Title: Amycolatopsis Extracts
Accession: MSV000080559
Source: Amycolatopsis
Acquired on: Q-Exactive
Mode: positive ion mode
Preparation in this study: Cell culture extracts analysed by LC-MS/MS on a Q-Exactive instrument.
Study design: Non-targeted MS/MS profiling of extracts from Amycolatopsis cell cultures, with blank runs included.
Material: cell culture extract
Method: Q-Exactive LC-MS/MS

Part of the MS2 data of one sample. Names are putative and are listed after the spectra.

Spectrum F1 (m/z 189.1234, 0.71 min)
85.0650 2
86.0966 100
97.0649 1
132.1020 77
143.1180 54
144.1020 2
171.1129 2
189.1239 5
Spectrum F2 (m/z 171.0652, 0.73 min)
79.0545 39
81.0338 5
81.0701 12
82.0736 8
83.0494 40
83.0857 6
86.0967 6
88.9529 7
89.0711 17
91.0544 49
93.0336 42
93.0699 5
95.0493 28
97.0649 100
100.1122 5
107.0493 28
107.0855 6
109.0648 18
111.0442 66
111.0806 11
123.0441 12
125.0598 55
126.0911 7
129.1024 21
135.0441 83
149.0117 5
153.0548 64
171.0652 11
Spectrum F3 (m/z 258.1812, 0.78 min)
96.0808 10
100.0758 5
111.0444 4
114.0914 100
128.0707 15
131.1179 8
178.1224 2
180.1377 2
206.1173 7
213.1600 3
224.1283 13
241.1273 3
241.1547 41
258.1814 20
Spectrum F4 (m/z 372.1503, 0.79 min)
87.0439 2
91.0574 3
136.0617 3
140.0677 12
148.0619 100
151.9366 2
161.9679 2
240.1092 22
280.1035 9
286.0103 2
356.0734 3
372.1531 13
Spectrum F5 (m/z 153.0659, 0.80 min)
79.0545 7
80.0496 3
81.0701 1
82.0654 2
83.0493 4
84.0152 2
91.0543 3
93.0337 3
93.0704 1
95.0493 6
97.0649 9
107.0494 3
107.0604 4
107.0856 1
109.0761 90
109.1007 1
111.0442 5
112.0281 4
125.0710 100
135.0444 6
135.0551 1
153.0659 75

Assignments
F1 (189.1234): Composition C8H17N2O3+; not identified further.
Fragment ions: 86.0966: C5H12N+ (loss of C3H5NO3); 132.1020: C6H14NO2+ (loss of C2H3NO); 143.1180: C7H15N2O+ (loss of CH2O2); 189.1239: precursor
F2 (171.0652): Ion C8H11O4+; neutral C8H10O4, RDBE 4; structure open.
Fragment ions: 79.0545: C6H7+ (loss of C2H4O4); 81.0338: C5H5O+ (loss of C3H6O3); 81.0701: C6H9+ (loss of C2H2O4); 83.0494: C5H7O+ (loss of C3H4O3); 83.0857: C6H11+ (loss of C2O4); 91.0544: C7H7+ (loss of CH4O4); 93.0336: C6H5O+ (loss of C2H6O3); 93.0699: C7H9+ (loss of CH2O4); 95.0493: C6H7O+ (loss of C2H4O3); 97.0649: C6H9O+ (loss of C2H2O3); 107.0493: C7H7O+ (loss of CH2O2 + H2O); 109.0648: C7H9O+ (loss of CH2O3); 111.0442: C6H7O2+ (loss of C2H4O2); 123.0441: C7H7O2+ (loss of CH4O2); 125.0598: C7H9O2+ (loss of CH2O2); 135.0441: C8H7O2+ (loss of 2 H2O); 153.0548: C8H9O3+ (loss of H2O); 171.0652: precursor
F3 (258.1812): Composition C12H24N3O3+; not identified further. Class: Fatty Acyls.
Fragment ions: 96.0808: C6H10N+ (loss of C6H14N2O3); 100.0758: C5H10NO+ (loss of C7H14N2O2); 114.0914: C6H12NO+ (loss of C6H12N2O2); 128.0707: C6H10NO2+ (loss of C6H14N2O); 131.1179: C6H15N2O+ (loss of C6H9NO2); 241.1547: C12H21N2O3+ (loss of NH3); 258.1814: precursor
F4 (372.1503): Not annotated.
F5 (153.0659): Ion C7H9N2O2+, likely [M+H]+ of C7H8N2O2; structure open.
Fragment ions: 79.0545: C6H7+ (loss of CH2N2O2); 95.0493: C6H7O+ (loss of CH2N2O); 97.0649: C6H9O+ (loss of CN2O); 109.0761: C6H9N2+ (loss of CO2); 111.0442: C6H7O2+ (loss of CH2N2); 125.0710: C6H9N2O+ (loss of CO); 153.0659: precursor
